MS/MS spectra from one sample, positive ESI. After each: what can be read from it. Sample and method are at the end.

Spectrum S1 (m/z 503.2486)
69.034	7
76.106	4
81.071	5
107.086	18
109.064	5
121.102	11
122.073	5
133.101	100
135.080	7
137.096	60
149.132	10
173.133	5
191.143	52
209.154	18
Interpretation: Ion C24H39O11+, likely [M+H]+ of C24H38O11; structure open. Class: Fatty Acyls. Energy setting: 27.5.
Peaks: m/z 209.154 C13H21O2+; m/z 191.143 C13H19O+; m/z 173.133 C13H17+; m/z 149.132 C11H17+; m/z 137.096 C9H13O+; m/z 135.080 C9H11O+; m/z 133.101 C10H13+; m/z 121.102 C9H13+; m/z 109.064 C7H9O+; m/z 107.086 C8H11+; m/z 81.071 C6H9+; m/z 69.034 C4H5O+
Chance of each structure for C24H38O11 [M+H]+: Eriojaposide A, CC1=CC(=O)CC(C)(C)C1C=CC(C)OC1OC(COC2OCC(O)C(O)C2O)C(O)C(O)C1O: 27%; CC1=CC(=O)CC(C)(C)C1C=CC(C)OC1OC(COC2OC(CO)C(O)C2O)C(O)C(O)C1O: 10%; 3-Oxo-alpha-ionol 9-[apiosyl-(1->6)-glucoside], CC1=CC(=O)CC(C)(C)C1C=CC(C)OC1OC(COC2OCC(O)(CO)C2O)C(O)C(O)C1O: 8%; not listed: 55%

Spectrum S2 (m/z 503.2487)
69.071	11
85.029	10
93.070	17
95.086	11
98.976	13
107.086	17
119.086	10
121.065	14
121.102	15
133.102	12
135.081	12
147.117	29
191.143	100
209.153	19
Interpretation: Ion C24H39O11+, likely [M+H]+ of C24H38O11; structure open. Energy setting: 27.5.
Peaks: m/z 209.153 C13H21O2+; m/z 191.143 C13H19O+; m/z 147.117 C11H15+; m/z 135.081 C9H11O+; m/z 133.102 C10H13+; m/z 121.102 C9H13+; m/z 121.065 C8H9O+; m/z 119.086 C9H11+; m/z 107.086 C8H11+; m/z 95.086 C7H11+; m/z 93.070 C7H9+; m/z 85.029 C4H5O2+; m/z 69.071 C5H9+

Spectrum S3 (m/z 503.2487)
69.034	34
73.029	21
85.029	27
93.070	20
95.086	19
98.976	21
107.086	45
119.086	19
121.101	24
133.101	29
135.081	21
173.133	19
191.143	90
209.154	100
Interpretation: Ion C24H39O11+, likely [M+H]+ of C24H38O11; structure open. Energy setting: 27.5.
Peaks: m/z 209.154 C13H21O2+; m/z 191.143 C13H19O+; m/z 173.133 C13H17+; m/z 135.081 C9H11O+; m/z 133.101 C10H13+; m/z 121.101 C9H13+; m/z 119.086 C9H11+; m/z 107.086 C8H11+; m/z 95.086 C7H11+; m/z 93.070 C7H9+; m/z 85.029 C4H5O2+; m/z 73.029 C3H5O2+; m/z 69.034 C4H5O+

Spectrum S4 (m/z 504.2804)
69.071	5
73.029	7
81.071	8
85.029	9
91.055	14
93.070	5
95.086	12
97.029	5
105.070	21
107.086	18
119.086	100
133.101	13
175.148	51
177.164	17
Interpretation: Ion C24H42NO10+, likely [M+NH4]+ of C24H38O10; structure open. Energy setting: 27.5.
Peaks: m/z 177.164 C13H21+; m/z 175.148 C13H19+; m/z 133.101 C10H13+; m/z 119.086 C9H11+; m/z 107.086 C8H11+; m/z 105.070 C8H9+; m/z 97.029 C5H5O2+; m/z 95.086 C7H11+; m/z 93.070 C7H9+; m/z 91.055 C7H7+; m/z 85.029 C4H5O2+; m/z 81.071 C6H9+; m/z 73.029 C3H5O2+; m/z 69.071 C5H9+

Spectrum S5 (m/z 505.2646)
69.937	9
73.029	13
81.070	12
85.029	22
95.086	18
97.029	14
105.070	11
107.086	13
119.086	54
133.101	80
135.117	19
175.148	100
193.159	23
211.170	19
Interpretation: The ion is C24H41O11+. Energy setting: 27.5.
Peaks: m/z 211.170 C13H23O2+; m/z 193.159 C13H21O+; m/z 175.148 C13H19+; m/z 135.117 C10H15+; m/z 133.101 C10H13+; m/z 119.086 C9H11+; m/z 107.086 C8H11+; m/z 105.070 C8H9+; m/z 97.029 C5H5O2+; m/z 95.086 C7H11+; m/z 85.029 C4H5O2+; m/z 81.070 C6H9+; m/z 73.029 C3H5O2+

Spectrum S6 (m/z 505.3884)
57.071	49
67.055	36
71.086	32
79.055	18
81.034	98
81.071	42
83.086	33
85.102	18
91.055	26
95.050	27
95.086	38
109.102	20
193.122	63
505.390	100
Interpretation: The ion is C31H53O5+. Energy setting: 27.5.
Peaks: m/z 505.390 precursor; m/z 193.122 C12H17O2+; m/z 109.102 C8H13+; m/z 95.086 C7H11+; m/z 95.050 C6H7O+; m/z 91.055 C7H7+; m/z 85.102 C6H13+; m/z 83.086 C6H11+; m/z 81.071 C6H9+; m/z 81.034 C5H5O+; m/z 79.055 C6H7+; m/z 71.086 C5H11+; m/z 67.055 C5H7+; m/z 57.071 C4H9+

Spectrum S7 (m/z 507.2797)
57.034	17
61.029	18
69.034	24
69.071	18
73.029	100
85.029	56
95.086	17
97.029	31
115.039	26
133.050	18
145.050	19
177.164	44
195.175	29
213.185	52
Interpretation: The ion is C24H43O11+. Energy setting: 27.5.
Peaks: m/z 213.185 C13H25O2+; m/z 195.175 C13H23O+; m/z 177.164 C13H21+; m/z 145.050 C6H9O4+; m/z 133.050 C5H9O4+; m/z 115.039 C5H7O3+; m/z 97.029 C5H5O2+; m/z 95.086 C7H11+; m/z 85.029 C4H5O2+; m/z 73.029 C3H5O2+; m/z 69.071 C5H9+; m/z 69.034 C4H5O+; m/z 61.029 C2H5O2+; m/z 57.034 C3H5O+

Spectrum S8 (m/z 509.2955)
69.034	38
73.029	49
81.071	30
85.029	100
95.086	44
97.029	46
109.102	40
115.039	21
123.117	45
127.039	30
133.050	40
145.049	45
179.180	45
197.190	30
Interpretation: Ion C24H45O11+, likely [M+H]+ of C24H44O11; structure open. Energy setting: 27.5.
Peaks: m/z 197.190 C13H25O+; m/z 179.180 C13H23+; m/z 145.049 C6H9O4+; m/z 133.050 C5H9O4+; m/z 127.039 C6H7O3+; m/z 123.117 C9H15+; m/z 115.039 C5H7O3+; m/z 109.102 C8H13+; m/z 97.029 C5H5O2+; m/z 95.086 C7H11+; m/z 85.029 C4H5O2+; m/z 81.071 C6H9+; m/z 73.029 C3H5O2+; m/z 69.034 C4H5O+

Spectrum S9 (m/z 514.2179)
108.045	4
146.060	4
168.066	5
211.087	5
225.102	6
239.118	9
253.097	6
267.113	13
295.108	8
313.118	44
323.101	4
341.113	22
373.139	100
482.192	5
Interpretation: Not annotated. Energy setting: 27.5.

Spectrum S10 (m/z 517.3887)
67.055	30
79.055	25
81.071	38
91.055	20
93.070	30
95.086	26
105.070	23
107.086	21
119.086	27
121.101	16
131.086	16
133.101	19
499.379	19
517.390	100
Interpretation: The ion is C32H53O5+. Energy setting: 27.5.
Peaks: m/z 517.390 precursor; m/z 499.379 C32H51O4+ loss of H2O; m/z 133.101 C10H13+; m/z 131.086 C10H11+; m/z 121.101 C9H13+; m/z 119.086 C9H11+; m/z 107.086 C8H11+; m/z 105.070 C8H9+; m/z 95.086 C7H11+; m/z 93.070 C7H9+; m/z 91.055 C7H7+; m/z 81.071 C6H9+; m/z 79.055 C6H7+; m/z 67.055 C5H7+

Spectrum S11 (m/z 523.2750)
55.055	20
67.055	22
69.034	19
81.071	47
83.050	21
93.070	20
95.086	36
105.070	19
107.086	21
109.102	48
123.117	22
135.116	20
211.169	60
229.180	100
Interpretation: The ion is C24H43O12+. Energy setting: 27.5.
Peaks: m/z 229.180 C13H25O3+; m/z 211.169 C13H23O2+; m/z 135.116 C10H15+; m/z 123.117 C9H15+; m/z 109.102 C8H13+; m/z 107.086 C8H11+; m/z 105.070 C8H9+; m/z 95.086 C7H11+; m/z 93.070 C7H9+; m/z 83.050 C5H7O+; m/z 81.071 C6H9+; m/z 69.034 C4H5O+; m/z 67.055 C5H7+; m/z 55.055 C4H7+

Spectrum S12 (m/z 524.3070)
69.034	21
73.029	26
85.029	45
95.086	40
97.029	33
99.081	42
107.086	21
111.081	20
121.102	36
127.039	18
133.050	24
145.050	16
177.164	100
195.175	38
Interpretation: Ion C24H46NO11+, likely [M+NH4]+ of C24H42O11; structure open. Energy setting: 27.5.
Peaks: m/z 195.175 C13H23O+; m/z 177.164 C13H21+; m/z 145.050 C6H9O4+; m/z 133.050 C5H9O4+; m/z 127.039 C6H7O3+; m/z 121.102 C9H13+; m/z 111.081 C7H11O+; m/z 107.086 C8H11+; m/z 99.081 C6H11O+; m/z 97.029 C5H5O2+; m/z 95.086 C7H11+; m/z 85.029 C4H5O2+; m/z 73.029 C3H5O2+; m/z 69.034 C4H5O+

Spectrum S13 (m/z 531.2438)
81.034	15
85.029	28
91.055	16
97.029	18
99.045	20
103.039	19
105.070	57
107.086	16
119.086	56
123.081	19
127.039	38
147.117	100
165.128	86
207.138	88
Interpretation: The ion is C25H39O12+. Energy setting: 27.5.
Peaks: m/z 207.138 C13H19O2+; m/z 165.128 C11H17O+; m/z 147.117 C11H15+; m/z 127.039 C6H7O3+; m/z 123.081 C8H11O+; m/z 119.086 C9H11+; m/z 107.086 C8H11+; m/z 105.070 C8H9+; m/z 103.039 C4H7O3+; m/z 99.045 C5H7O2+; m/z 97.029 C5H5O2+; m/z 91.055 C7H7+; m/z 85.029 C4H5O2+; m/z 81.034 C5H5O+

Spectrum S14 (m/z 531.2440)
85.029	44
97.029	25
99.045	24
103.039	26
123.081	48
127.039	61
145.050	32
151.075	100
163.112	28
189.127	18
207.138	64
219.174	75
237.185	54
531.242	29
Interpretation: Ion C25H39O12+, likely [M+H]+ of C25H38O12; structure open. Energy setting: 27.5.
Peaks: m/z 531.242 precursor; m/z 237.185 C15H25O2+; m/z 219.174 C15H23O+; m/z 207.138 C13H19O2+; m/z 189.127 C13H17O+; m/z 163.112 C11H15O+; m/z 151.075 C9H11O2+; m/z 145.050 C6H9O4+; m/z 127.039 C6H7O3+; m/z 123.081 C8H11O+; m/z 103.039 C4H7O3+; m/z 99.045 C5H7O2+; m/z 97.029 C5H5O2+; m/z 85.029 C4H5O2+
Chance of each structure for C25H38O12 [M+H]+: CC1=CC(=O)CC(C)(C)C1(O)C=CC(C)OC1OC(COC(=O)CC(C)(O)CC(=O)O)C(O)C(O)C1O: 32%; not listed: 68%

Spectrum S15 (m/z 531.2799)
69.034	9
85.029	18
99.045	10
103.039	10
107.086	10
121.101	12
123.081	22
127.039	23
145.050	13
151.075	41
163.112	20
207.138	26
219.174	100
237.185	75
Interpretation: The ion is C26H43O11+. Energy setting: 27.5.
Peaks: m/z 237.185 C15H25O2+; m/z 219.174 C15H23O+; m/z 207.138 C13H19O2+; m/z 163.112 C11H15O+; m/z 151.075 C9H11O2+; m/z 145.050 C6H9O4+; m/z 127.039 C6H7O3+; m/z 123.081 C8H11O+; m/z 121.101 C9H13+; m/z 107.086 C8H11+; m/z 103.039 C4H7O3+; m/z 99.045 C5H7O2+; m/z 85.029 C4H5O2+; m/z 69.034 C4H5O+

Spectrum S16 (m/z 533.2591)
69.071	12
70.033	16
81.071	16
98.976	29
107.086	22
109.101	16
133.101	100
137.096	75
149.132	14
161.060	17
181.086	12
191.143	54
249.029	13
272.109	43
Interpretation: Ion C25H41O12+, likely [M+H]+ of C25H40O12; structure open. Class: Fatty Acyls. Energy setting: 27.5.
Peaks: m/z 191.143 C13H19O+; m/z 181.086 C10H13O3+; m/z 161.060 C10H9O2+; m/z 149.132 C11H17+; m/z 137.096 C9H13O+; m/z 133.101 C10H13+; m/z 109.101 C8H13+; m/z 107.086 C8H11+; m/z 81.071 C6H9+; m/z 69.071 C5H9+
Chance of each structure for C25H40O12 [M+H]+: CC1=CC(=O)CC(C)(C)C1C=CC(C)OC1OC(COC2OC(CO)C(O)C(O)C2O)C(O)C(O)C1O: 8%; CC1=CC(=O)CC(C)(C)C1C=CC(C)OC1OC(CO)C(O)C(O)C1OC1OC(CO)C(O)C(O)C1O: 6%; not listed: 86%

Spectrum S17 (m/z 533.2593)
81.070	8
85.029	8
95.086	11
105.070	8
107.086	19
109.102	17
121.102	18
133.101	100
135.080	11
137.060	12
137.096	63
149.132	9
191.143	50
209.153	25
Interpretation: Ion C25H41O12+, likely [M+H]+ of C25H40O12; structure open. Class: Fatty Acyls. Energy setting: 27.5.
Peaks: m/z 209.153 C13H21O2+; m/z 191.143 C13H19O+; m/z 149.132 C11H17+; m/z 137.096 C9H13O+; m/z 137.060 C8H9O2+; m/z 135.080 C9H11O+; m/z 133.101 C10H13+; m/z 121.102 C9H13+; m/z 109.102 C8H13+; m/z 107.086 C8H11+; m/z 105.070 C8H9+; m/z 95.086 C7H11+; m/z 85.029 C4H5O2+; m/z 81.070 C6H9+
Chance of each structure for C25H40O12 [M+H]+: CC1=CC(=O)CC(C)(C)C1C=CC(C)OC1OC(COC2OC(CO)C(O)C(O)C2O)C(O)C(O)C1O: 8%; CC1=CC(=O)CC(C)(C)C1C=CC(C)OC1OC(CO)C(O)C(O)C1OC1OC(CO)C(O)C(O)C1O: 6%; not listed: 86%

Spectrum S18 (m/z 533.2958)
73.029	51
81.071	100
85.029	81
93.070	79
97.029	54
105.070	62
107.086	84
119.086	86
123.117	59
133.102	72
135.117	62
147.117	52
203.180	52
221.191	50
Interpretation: The ion is C26H45O11+. Energy setting: 27.5.
Peaks: m/z 221.191 C15H25O+; m/z 203.180 C15H23+; m/z 147.117 C11H15+; m/z 135.117 C10H15+; m/z 133.102 C10H13+; m/z 123.117 C9H15+; m/z 119.086 C9H11+; m/z 107.086 C8H11+; m/z 105.070 C8H9+; m/z 97.029 C5H5O2+; m/z 93.070 C7H9+; m/z 85.029 C4H5O2+; m/z 81.071 C6H9+; m/z 73.029 C3H5O2+

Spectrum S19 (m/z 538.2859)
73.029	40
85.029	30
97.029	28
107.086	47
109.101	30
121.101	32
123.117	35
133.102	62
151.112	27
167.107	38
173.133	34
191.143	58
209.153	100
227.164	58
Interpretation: Ion C24H44NO12+, likely [M+NH4]+ of C24H40O12; structure open. Energy setting: 27.5.
Peaks: m/z 227.164 C13H23O3+; m/z 209.153 C13H21O2+; m/z 191.143 C13H19O+; m/z 173.133 C13H17+; m/z 167.107 C10H15O2+; m/z 151.112 C10H15O+; m/z 133.102 C10H13+; m/z 123.117 C9H15+; m/z 121.101 C9H13+; m/z 109.101 C8H13+; m/z 107.086 C8H11+; m/z 97.029 C5H5O2+; m/z 85.029 C4H5O2+; m/z 73.029 C3H5O2+

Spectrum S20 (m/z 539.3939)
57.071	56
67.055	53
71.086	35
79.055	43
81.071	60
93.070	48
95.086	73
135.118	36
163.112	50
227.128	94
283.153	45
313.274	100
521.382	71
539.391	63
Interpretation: No confident match or formula. Energy setting: 27.5.

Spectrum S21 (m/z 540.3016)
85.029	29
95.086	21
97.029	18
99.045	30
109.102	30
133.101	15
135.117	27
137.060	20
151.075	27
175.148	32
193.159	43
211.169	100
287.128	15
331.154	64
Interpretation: Ion C24H46NO12+, likely [M+NH4]+ of C24H42O12; structure open. Energy setting: 27.5.
Peaks: m/z 287.128 C17H19O4+; m/z 211.169 C13H23O2+; m/z 193.159 C13H21O+; m/z 175.148 C13H19+; m/z 151.075 C9H11O2+; m/z 137.060 C8H9O2+; m/z 135.117 C10H15+; m/z 133.101 C10H13+; m/z 109.102 C8H13+; m/z 99.045 C5H7O2+; m/z 97.029 C5H5O2+; m/z 95.086 C7H11+; m/z 85.029 C4H5O2+

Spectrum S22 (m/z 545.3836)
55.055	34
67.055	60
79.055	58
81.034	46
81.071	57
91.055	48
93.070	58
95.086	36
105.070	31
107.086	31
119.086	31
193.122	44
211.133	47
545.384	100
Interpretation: The ion is C33H53O6+. Energy setting: 27.5.
Peaks: m/z 545.384 precursor; m/z 211.133 C12H19O3+; m/z 193.122 C12H17O2+; m/z 119.086 C9H11+; m/z 107.086 C8H11+; m/z 105.070 C8H9+; m/z 95.086 C7H11+; m/z 93.070 C7H9+; m/z 91.055 C7H7+; m/z 81.071 C6H9+; m/z 81.034 C5H5O+; m/z 79.055 C6H7+; m/z 67.055 C5H7+; m/z 55.055 C4H7+

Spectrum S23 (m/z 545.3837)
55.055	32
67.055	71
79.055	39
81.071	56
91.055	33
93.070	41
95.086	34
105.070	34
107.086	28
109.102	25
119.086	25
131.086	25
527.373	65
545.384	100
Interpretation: The ion is C33H53O6+. Energy setting: 27.5.
Peaks: m/z 545.384 precursor; m/z 527.373 C33H51O5+ loss of H2O; m/z 131.086 C10H11+; m/z 119.086 C9H11+; m/z 109.102 C8H13+; m/z 107.086 C8H11+; m/z 105.070 C8H9+; m/z 95.086 C7H11+; m/z 93.070 C7H9+; m/z 91.055 C7H7+; m/z 81.071 C6H9+; m/z 79.055 C6H7+; m/z 67.055 C5H7+; m/z 55.055 C4H7+

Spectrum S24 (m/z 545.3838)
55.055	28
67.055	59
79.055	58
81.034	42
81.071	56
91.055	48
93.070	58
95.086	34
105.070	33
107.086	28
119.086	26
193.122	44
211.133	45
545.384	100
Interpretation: The ion is C33H53O6+. Energy setting: 27.5.
Peaks: m/z 545.384 precursor; m/z 211.133 C12H19O3+; m/z 193.122 C12H17O2+; m/z 119.086 C9H11+; m/z 107.086 C8H11+; m/z 105.070 C8H9+; m/z 95.086 C7H11+; m/z 93.070 C7H9+; m/z 91.055 C7H7+; m/z 81.071 C6H9+; m/z 81.034 C5H5O+; m/z 79.055 C6H7+; m/z 67.055 C5H7+; m/z 55.055 C4H7+

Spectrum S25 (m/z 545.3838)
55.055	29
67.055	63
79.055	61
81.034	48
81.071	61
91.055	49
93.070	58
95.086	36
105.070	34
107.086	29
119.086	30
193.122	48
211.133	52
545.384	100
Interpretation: The ion is C33H53O6+. Energy setting: 27.5.
Peaks: m/z 545.384 precursor; m/z 211.133 C12H19O3+; m/z 193.122 C12H17O2+; m/z 119.086 C9H11+; m/z 107.086 C8H11+; m/z 105.070 C8H9+; m/z 95.086 C7H11+; m/z 93.070 C7H9+; m/z 91.055 C7H7+; m/z 81.071 C6H9+; m/z 81.034 C5H5O+; m/z 79.055 C6H7+; m/z 67.055 C5H7+; m/z 55.055 C4H7+

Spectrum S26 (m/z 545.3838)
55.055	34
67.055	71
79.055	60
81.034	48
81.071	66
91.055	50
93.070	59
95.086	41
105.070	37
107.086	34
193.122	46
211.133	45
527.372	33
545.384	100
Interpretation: The ion is C33H53O6+. Energy setting: 27.5.
Peaks: m/z 545.384 precursor; m/z 211.133 C12H19O3+; m/z 193.122 C12H17O2+; m/z 107.086 C8H11+; m/z 105.070 C8H9+; m/z 95.086 C7H11+; m/z 93.070 C7H9+; m/z 91.055 C7H7+; m/z 81.071 C6H9+; m/z 81.034 C5H5O+; m/z 79.055 C6H7+; m/z 67.055 C5H7+; m/z 55.055 C4H7+

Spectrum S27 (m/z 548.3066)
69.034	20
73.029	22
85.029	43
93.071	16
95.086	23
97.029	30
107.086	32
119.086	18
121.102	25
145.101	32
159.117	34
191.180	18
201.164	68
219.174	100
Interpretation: Ion C26H46NO11+, likely [M+NH4]+ of C26H42O11; structure open. Energy setting: 27.5.
Peaks: m/z 219.174 C15H23O+; m/z 201.164 C15H21+; m/z 191.180 C14H23+; m/z 159.117 C12H15+; m/z 145.101 C11H13+; m/z 121.102 C9H13+; m/z 119.086 C9H11+; m/z 107.086 C8H11+; m/z 97.029 C5H5O2+; m/z 95.086 C7H11+; m/z 93.071 C7H9+; m/z 85.029 C4H5O2+; m/z 73.029 C3H5O2+; m/z 69.034 C4H5O+

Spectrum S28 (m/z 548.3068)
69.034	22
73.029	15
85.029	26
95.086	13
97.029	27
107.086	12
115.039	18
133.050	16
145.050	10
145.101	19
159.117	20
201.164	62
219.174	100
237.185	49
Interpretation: Ion C26H46NO11+, likely [M+NH4]+ of C26H42O11; structure open. Energy setting: 27.5.
Peaks: m/z 237.185 C15H25O2+; m/z 219.174 C15H23O+; m/z 201.164 C15H21+; m/z 159.117 C12H15+; m/z 145.101 C11H13+; m/z 145.050 C6H9O4+; m/z 133.050 C5H9O4+; m/z 115.039 C5H7O3+; m/z 107.086 C8H11+; m/z 97.029 C5H5O2+; m/z 95.086 C7H11+; m/z 85.029 C4H5O2+; m/z 73.029 C3H5O2+; m/z 69.034 C4H5O+

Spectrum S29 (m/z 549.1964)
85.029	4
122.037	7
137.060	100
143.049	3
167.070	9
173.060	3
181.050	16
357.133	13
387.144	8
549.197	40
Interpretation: The ion is C27H33O12+. Class: Lignan glycosides. Energy setting: 27.5.
Peaks: m/z 549.197 precursor; m/z 387.144 C21H23O7+; m/z 357.133 C20H21O6+; m/z 181.050 C9H9O4+; m/z 167.070 C9H11O3+; m/z 137.060 C8H9O2+; m/z 85.029 C4H5O2+

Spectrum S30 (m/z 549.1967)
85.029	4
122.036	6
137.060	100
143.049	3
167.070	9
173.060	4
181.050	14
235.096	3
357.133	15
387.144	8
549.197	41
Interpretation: The ion is C27H33O12+. Class: Lignan glycosides. Energy setting: 27.5.
Peaks: m/z 549.197 precursor; m/z 387.144 C21H23O7+; m/z 357.133 C20H21O6+; m/z 181.050 C9H9O4+; m/z 167.070 C9H11O3+; m/z 137.060 C8H9O2+

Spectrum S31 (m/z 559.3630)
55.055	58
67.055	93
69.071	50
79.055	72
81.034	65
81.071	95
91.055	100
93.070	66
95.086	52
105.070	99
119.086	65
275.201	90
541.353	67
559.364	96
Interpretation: Tentative composition C33H51O7+. Energy setting: 27.5.
Peaks: m/z 559.364 precursor; m/z 541.353 C33H49O6+ loss of H2O; m/z 275.201 C18H27O2+; m/z 119.086 C9H11+; m/z 105.070 C8H9+; m/z 95.086 C7H11+; m/z 93.070 C7H9+; m/z 91.055 C7H7+; m/z 81.071 C6H9+; m/z 81.034 C5H5O+; m/z 79.055 C6H7+; m/z 69.071 C5H9+; m/z 67.055 C5H7+; m/z 55.055 C4H7+

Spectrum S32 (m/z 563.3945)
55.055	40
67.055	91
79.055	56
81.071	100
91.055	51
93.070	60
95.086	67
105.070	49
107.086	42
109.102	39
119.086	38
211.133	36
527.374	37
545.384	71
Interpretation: The ion is C33H55O7+. Energy setting: 27.5.
Peaks: m/z 545.384 C33H53O6+ loss of H2O; m/z 527.374 C33H51O5+ loss of 2 H2O; m/z 211.133 C12H19O3+; m/z 119.086 C9H11+; m/z 109.102 C8H13+; m/z 107.086 C8H11+; m/z 105.070 C8H9+; m/z 95.086 C7H11+; m/z 93.070 C7H9+; m/z 91.055 C7H7+; m/z 81.071 C6H9+; m/z 79.055 C6H7+; m/z 67.055 C5H7+; m/z 55.055 C4H7+

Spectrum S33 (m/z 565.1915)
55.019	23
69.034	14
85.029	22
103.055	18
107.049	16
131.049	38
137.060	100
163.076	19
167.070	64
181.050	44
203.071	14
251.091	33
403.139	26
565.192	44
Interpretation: The ion is C27H33O13+. Class: Lignan glycosides. Energy setting: 27.5.
Peaks: m/z 565.192 precursor; m/z 403.139 C21H23O8+; m/z 251.091 C13H15O5+; m/z 203.071 C12H11O3+; m/z 181.050 C9H9O4+; m/z 167.070 C9H11O3+; m/z 163.076 C10H11O2+; m/z 137.060 C8H9O2+; m/z 131.049 C9H7O+; m/z 107.049 C7H7O+; m/z 103.055 C8H7+; m/z 85.029 C4H5O2+; m/z 69.034 C4H5O+; m/z 55.019 C3H3O+

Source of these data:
Species named by the depositors: Ilex latifolia
Mass spectrometer: Q Exactive
Project: Reference metabolome of Ilex latifolia, several tissues, redundant spectra removed
